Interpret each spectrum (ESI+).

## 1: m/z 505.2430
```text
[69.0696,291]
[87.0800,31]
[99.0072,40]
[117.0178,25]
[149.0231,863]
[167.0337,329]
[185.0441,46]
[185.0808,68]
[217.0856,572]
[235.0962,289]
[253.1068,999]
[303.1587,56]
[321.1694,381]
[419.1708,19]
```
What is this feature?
Ion formula probably C27H37O9+. Estimated probability 0.64. RT = 1050 s.
Annotated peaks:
- 321.1694 C18H25O5+
- 303.1587 C18H23O4+
- 253.1068 C13H17O5+
- 235.0962 C13H15O4+
- 217.0856 C13H13O3+
- 185.0808 C9H13O4+
- 185.0441 C8H9O5+
- 167.0337 C8H7O4+
- 149.0231 C8H5O3+
- 69.0696 C5H9+

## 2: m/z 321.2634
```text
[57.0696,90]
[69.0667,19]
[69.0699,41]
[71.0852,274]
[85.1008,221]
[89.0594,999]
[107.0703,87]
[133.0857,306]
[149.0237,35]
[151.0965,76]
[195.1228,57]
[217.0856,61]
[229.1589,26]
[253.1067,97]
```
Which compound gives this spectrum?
Ion C17H37O5+, likely [M+H]+ of C17H36O5; structure open. Estimated probability 0.97. RT = 1051 s.
Annotated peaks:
- 195.1228 C8H19O5+
- 151.0965 C6H15O4+
- 107.0703 C4H11O3+
- 85.1008 C6H13+
- 71.0852 C5H11+
- 69.0699 C5H9+
- 57.0696 C4H9+
Structure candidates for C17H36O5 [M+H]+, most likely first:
- 2-[2-[2-(2-nonoxyethoxy)ethoxy]ethoxy]ethanol, CCCCCCCCCOCCOCCOCCOCCO, p=0.30
- 2-[2-[2-[2-(7-methyloctoxy)ethoxy]ethoxy]ethoxy]ethanol, CC(C)CCCCCCOCCOCCOCCOCCO, p=0.04
- none of these, p=0.66

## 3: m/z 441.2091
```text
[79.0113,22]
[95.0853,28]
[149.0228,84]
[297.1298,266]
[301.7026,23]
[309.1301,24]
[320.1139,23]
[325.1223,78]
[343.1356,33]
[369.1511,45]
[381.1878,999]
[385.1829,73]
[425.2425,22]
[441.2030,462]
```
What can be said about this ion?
Ion C20H34NaO9+, likely [M+Na]+ of C20H34O9; structure open. Likely class: Carboxylic acids and derivatives. Estimated probability 0.92. RT = 1055 s.
Annotated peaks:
- 385.1829 C17H30NaO8+ (C3H4O lost)
- 381.1878 C18H30NaO7+ (C2H4O2 lost)
- 369.1511 C16H26NaO8+ (C4H8O lost)
- 297.1298 C13H22NaO6+
- 149.0228 C8H5O3+

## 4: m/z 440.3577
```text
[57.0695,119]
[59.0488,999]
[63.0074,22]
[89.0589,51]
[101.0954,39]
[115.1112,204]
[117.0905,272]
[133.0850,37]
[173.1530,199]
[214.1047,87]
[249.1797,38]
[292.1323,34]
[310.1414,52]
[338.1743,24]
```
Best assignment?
Ion C22H50NO7+, likely [M+NH4]+ of C22H46O7; structure open. Likely class: Organooxygen compounds. Estimated probability 0.96. RT = 1067 s.
Annotated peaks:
- 173.1530 C10H21O2+
- 117.0905 C6H13O2+
- 115.1112 C7H15O+
- 89.0589 C4H9O2+
- 59.0488 C3H7O+
- 57.0695 C4H9+
Structure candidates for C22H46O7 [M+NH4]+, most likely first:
- CCCCOCC(C)OCC(C)OCC(C)OCC(C)OCC(C)OCC(C)O, p=0.44
- CCCCOC(C)COC(C)COC(C)COC(C)COC(C)COC(C)CO, p=0.14
- CC(C)COC(C)COC(C)COC(C)COC(C)COC(C)COC(C)CO, p=0.05
- none of these, p=0.37

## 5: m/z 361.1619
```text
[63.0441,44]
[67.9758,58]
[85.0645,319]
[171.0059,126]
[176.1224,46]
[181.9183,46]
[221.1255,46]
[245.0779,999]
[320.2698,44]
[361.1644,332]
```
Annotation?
Ion C18H26NaO6+, likely [M+Na]+ of C18H26O6; structure open. Estimated probability 0.97. RT = 1077 s.
Annotated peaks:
- 361.1644 C18H26NaO6+ (precursor)
- 245.0779 C12H14NaO4+
- 85.0645 C5H9O+
- 63.0441 C2H7O2+

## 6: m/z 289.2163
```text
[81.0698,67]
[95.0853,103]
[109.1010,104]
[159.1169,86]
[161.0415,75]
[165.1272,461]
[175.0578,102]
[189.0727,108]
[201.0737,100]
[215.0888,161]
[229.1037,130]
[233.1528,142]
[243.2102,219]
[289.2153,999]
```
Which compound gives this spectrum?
Ion formula C19H29O2+; adduct and structure open. Estimated probability 0.99. RT = 1085 s.
Annotated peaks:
- 289.2153 C19H29O2+ (precursor)
- 243.2102 C18H27+ (CH2O2 lost)
- 233.1528 C15H21O2+ (C4H8 lost)
- 165.1272 C11H17O+
- 159.1169 C12H15+
- 109.1010 C8H13+
- 95.0853 C7H11+
- 81.0698 C6H9+

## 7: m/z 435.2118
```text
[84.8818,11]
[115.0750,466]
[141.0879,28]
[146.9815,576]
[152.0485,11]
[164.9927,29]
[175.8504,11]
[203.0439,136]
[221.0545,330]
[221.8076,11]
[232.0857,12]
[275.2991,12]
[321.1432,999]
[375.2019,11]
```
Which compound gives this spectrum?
Ion C18H37NaO8P+, likely [M+Na]+ of C18H37O8P; structure open. Estimated probability 0.98. RT = 1095 s.
Annotated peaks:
- 321.1432 C12H27NaO6P+
- 221.0545 C6H15NaO5P+
- 203.0439 C6H13NaO4P+
- 146.9815 C2H5NaO4P+
- 115.0750 C6H11O2+
Structure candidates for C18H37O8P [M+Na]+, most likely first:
- bis(2-butoxyethyl) 2-(4-oxobutoxy)ethyl phosphate, CCCCOCCOP(=O)(OCCOCCCC)OCCOCCCC=O, p=0.11
- CCCCOCCOP(=O)(OCCOCCCC)OCCOC(=O)CCC (in silico), p=0.08
- CCCCOCCOP(=O)(OCCOCCCC)OCCOC(=O)C(C)C (in silico), p=0.03
- none of these, p=0.78

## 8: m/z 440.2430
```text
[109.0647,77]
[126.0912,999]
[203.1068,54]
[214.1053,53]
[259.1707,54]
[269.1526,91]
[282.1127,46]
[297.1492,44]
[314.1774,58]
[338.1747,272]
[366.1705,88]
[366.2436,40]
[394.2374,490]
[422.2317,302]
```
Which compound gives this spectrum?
Ion formula C26H34NO5+; adduct and structure open. Estimated probability 0.99. RT = 1097 s.
Annotated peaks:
- 422.2317 C26H32NO4+ (H2O lost)
- 394.2374 C25H32NO3+ (CH2O2 lost)
- 366.1705 C22H24NO4+ (C4H10O lost)
- 338.1747 C21H24NO3+
- 282.1127 C17H16NO3+
- 269.1526 C18H21O2+
- 203.1068 C13H15O2+
- 126.0912 C7H12NO+
- 109.0647 C7H9O+

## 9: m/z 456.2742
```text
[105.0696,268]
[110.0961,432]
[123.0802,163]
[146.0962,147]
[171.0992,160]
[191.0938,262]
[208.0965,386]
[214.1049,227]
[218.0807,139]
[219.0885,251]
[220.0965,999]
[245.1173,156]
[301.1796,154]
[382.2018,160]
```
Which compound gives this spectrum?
Ion formula probably C27H38NO5+. Estimated probability 0.87. RT = 1100 s.
Annotated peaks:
- 382.2018 C23H28NO4+ (C4H10O lost)
- 301.1796 C19H25O3+
- 245.1173 C15H17O3+
- 220.0965 C12H14NO3+
- 219.0885 C12H13NO3+•
- 218.0807 C12H12NO3+
- 208.0965 C11H14NO3+
- 191.0938 C11H13NO2+•
- 146.0962 C10H12N+
- 123.0802 C8H11O+
- 110.0961 C7H12N+
- 105.0696 C8H9+

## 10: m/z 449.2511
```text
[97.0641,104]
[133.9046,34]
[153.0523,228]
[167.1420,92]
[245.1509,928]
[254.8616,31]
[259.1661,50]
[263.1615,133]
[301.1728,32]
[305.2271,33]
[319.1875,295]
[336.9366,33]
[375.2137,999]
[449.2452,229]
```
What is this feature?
Ion C23H38NaO7+, likely [M+Na]+ of C23H38O7; structure open. Estimated probability 0.98. RT = 1123 s.
Annotated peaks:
- 449.2452 C23H38NaO7+ (precursor)
- 375.2137 C20H32NaO5+ (C3H6O2 lost)
- 319.1875 C17H28NaO4+
- 263.1615 C14H24NaO3+
- 259.1661 C15H24NaO2+
- 245.1509 C14H22NaO2+
- 167.1420 C11H19O+
- 153.0523 C6H10NaO3+
- 97.0641 C6H9O+

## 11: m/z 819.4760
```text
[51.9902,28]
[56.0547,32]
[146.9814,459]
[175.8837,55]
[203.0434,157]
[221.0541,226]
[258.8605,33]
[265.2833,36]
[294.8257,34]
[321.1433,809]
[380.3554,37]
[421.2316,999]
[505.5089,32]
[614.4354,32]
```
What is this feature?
Ion formula C36H78NaO14P2+; adduct and structure open. Estimated probability 0.99. RT = 1133 s.
Annotated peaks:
- 421.2316 C18H39NaO7P+
- 321.1433 C12H27NaO6P+
- 221.0541 C6H15NaO5P+

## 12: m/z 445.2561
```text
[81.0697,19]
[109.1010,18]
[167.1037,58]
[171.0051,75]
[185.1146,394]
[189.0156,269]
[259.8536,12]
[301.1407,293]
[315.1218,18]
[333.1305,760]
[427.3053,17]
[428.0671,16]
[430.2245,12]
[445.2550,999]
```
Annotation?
Ion C24H38NaO6+, likely [M+Na]+ of C24H38O6; structure open. Estimated probability 0.96. RT = 1137 s.
Annotated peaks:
- 445.2550 C24H38NaO6+ (precursor)
- 333.1305 C16H22NaO6+
- 301.1407 C16H22NaO4+
- 189.0156 C8H6NaO4+
- 185.1146 C8H18NaO3+
- 167.1037 C8H16NaO2+

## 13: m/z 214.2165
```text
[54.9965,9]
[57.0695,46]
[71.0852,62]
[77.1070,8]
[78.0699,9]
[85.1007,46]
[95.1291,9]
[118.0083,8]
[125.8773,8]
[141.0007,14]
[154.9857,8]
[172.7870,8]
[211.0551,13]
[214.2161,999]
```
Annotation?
Ion formula C13H28NO+; adduct and structure open. Estimated probability 0.96. RT = 1144 s.
Annotated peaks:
- 214.2161 C13H28NO+ (precursor)
- 85.1007 C6H13+
- 71.0852 C5H11+
- 57.0695 C4H9+

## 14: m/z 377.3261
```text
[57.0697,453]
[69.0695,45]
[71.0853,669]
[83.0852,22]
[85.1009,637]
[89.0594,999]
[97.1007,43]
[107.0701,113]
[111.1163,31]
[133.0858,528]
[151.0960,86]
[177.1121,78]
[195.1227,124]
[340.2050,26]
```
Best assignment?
Ion C21H45O5+, likely [M+H]+ of C21H44O5; structure open. Likely class: Organooxygen compounds. Estimated probability 0.97. RT = 1181 s.
Annotated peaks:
- 195.1227 C8H19O5+
- 151.0960 C6H15O4+
- 107.0701 C4H11O3+
- 97.1007 C7H13+
- 85.1009 C6H13+
- 71.0853 C5H11+
- 69.0695 C5H9+
- 57.0697 C4H9+
Structure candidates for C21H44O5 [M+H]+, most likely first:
- 2-[2-[2-(2-tridecoxyethoxy)ethoxy]ethoxy]ethanol, CCCCCCCCCCCCCOCCOCCOCCOCCO, p=0.57
- none of these, p=0.43

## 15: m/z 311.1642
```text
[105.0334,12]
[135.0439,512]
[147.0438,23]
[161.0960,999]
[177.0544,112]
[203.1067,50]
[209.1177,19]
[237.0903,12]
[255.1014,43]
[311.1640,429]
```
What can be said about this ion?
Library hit: Avobenzone; C20H22O3; [M+H]+; c1cc(C(=O)CC(=O)c2ccc(OC)cc2)ccc1C(C)(C)C. RT = 1236 s.
Annotated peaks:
- 311.1640 C20H23O3+ (precursor)
- 255.1014 C16H15O3+ (*c1ccc(C(=O)CC(=O)c2ccc(OC)cc2)cc1)
- 237.0903 C16H13O2+ (C4H10O lost)
- 203.1067 C13H15O2+ (*C(=O)CC(=O)c1ccc(C(C)(C)C)cc1)
- 177.0544 C10H9O3+ (*C(=O)CC(=O)c1ccc(OC)cc1)
- 161.0960 C11H13O+ (*C(=O)c1ccc(C(C)(C)C)cc1)
- 147.0438 C9H7O2+
- 135.0439 C8H7O2+ methylenedioxybenzyl or methoxybenzoyl
- 105.0334 C7H5O+ benzoyl

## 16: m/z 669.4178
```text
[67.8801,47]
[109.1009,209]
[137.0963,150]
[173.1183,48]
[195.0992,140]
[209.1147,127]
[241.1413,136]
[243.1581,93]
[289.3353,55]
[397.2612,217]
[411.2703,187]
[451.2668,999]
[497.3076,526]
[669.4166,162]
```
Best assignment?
Ion C34H62NaO11+, likely [M+Na]+ of C34H62O11; structure open. Estimated probability 0.97. RT = 1241 s.
Annotated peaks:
- 669.4166 C34H62NaO11+ (precursor)
- 497.3076 C25H46NaO8+
- 451.2668 C23H40NaO7+
- 411.2703 C21H40NaO6+
- 243.1581 C13H23O4+
- 241.1413 C11H22NaO4+
- 209.1147 C10H18NaO3+
- 195.0992 C9H16NaO3+
- 137.0963 C9H13O+
- 109.1009 C8H13+

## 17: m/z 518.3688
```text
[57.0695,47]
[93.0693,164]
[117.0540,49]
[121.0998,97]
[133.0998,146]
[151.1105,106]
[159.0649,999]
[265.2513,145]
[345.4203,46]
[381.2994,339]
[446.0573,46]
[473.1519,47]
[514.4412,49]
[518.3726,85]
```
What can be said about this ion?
Ion C27H52NO8+, likely [M+NH4]+ of C27H48O8; structure open. Estimated probability 0.93. RT = 1286 s.
Annotated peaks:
- 518.3726 C27H52NO8+ (precursor)
- 381.2994 C23H41O4+
- 265.2513 C18H33O+
- 159.0649 C7H11O4+
- 151.1105 C10H15O+
- 117.0540 C5H9O3+
- 93.0693 C7H9+
- 57.0695 C4H9+
Structure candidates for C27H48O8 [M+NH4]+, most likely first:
- 2,3-diacetyloxypropyl 12-acetyloxyoctadecanoate, CCCCCCC(CCCCCCCCCCC(=O)OCC(COC(C)=O)OC(C)=O)OC(C)=O, p=0.45
- 1,3-diacetyloxypropan-2-yl 12-acetyloxyoctadecanoate, CCCCCCC(CCCCCCCCCCC(=O)OC(COC(C)=O)COC(C)=O)OC(C)=O, p=0.07
- CCCCCCCC(CCCCCCCCCC(=O)OCC(COC(C)=O)OC(C)=O)OC(C)=O, p=0.06
- 2,3-diacetyloxypropyl 9-acetyloxyoctadecanoate, CCCCCCCCCC(CCCCCCCC(=O)OCC(COC(C)=O)OC(C)=O)OC(C)=O, p=0.04
- 1,3-diacetyloxypropan-2-yl 10-acetyloxyoctadecanoate, CCCCCCCCC(CCCCCCCCC(=O)OC(COC(C)=O)COC(C)=O)OC(C)=O, p=0.03
- none of these, p=0.35

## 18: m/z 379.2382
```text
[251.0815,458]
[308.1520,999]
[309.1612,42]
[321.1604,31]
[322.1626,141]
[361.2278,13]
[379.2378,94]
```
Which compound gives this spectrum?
Ion C24H31N2O2+, likely [M+H]+ of C24H30N2O2; structure open. Likely class: Anthracenes. Estimated probability 1.00. RT = 1317 s.
Annotated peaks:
- 379.2378 C24H31N2O2+ (precursor)
- 308.1520 C19H20N2O2+•
- 251.0815 C15H11N2O2+
Structure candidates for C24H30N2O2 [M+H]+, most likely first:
- 1,4-bis(pentylamino)anthracene-9,10-dione, CCCCCNc1ccc(NCCCCC)c2c1C(=O)c1ccccc1C2=O, p=0.48
- 1,4-bis(3-methylbutylamino)anthracene-9,10-dione, CC(C)CCNc1ccc(NCCC(C)C)c2c1C(=O)c1ccccc1C2=O, p=0.05
- 1,4-bis(2-methylbutylamino)anthracene-9,10-dione, CCC(C)CNc1ccc(NCC(C)CC)c2c1C(=O)c1ccccc1C2=O, p=0.04
- 1,5-bis(pentylamino)anthracene-9,10-dione, CCCCCNc1cccc2c1C(=O)c1cccc(NCCCCC)c1C2=O, p=0.03
- none of these, p=0.40

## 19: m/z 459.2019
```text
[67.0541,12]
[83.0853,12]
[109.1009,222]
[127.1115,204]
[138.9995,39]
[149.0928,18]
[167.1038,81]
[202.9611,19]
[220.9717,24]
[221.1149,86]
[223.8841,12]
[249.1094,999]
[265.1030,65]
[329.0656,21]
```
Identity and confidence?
Ion C20H36NaO8S+, likely [M+Na]+ of C20H36O8S; structure open. Estimated probability 0.97. RT = 1352 s.
Annotated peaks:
- 249.1094 C12H18NaO4+
- 221.1149 C11H18NaO3+
- 167.1038 C8H16NaO2+
- 127.1115 C8H15O+
- 109.1009 C8H13+

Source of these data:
Source given for the study: environmental samples
Instrument: Q Exactive
Preparation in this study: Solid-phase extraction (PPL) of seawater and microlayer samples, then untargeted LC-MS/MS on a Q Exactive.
Setting: seaspray mesocosm
Extract: solid-phase extraction (PPL)
Material: filter
Data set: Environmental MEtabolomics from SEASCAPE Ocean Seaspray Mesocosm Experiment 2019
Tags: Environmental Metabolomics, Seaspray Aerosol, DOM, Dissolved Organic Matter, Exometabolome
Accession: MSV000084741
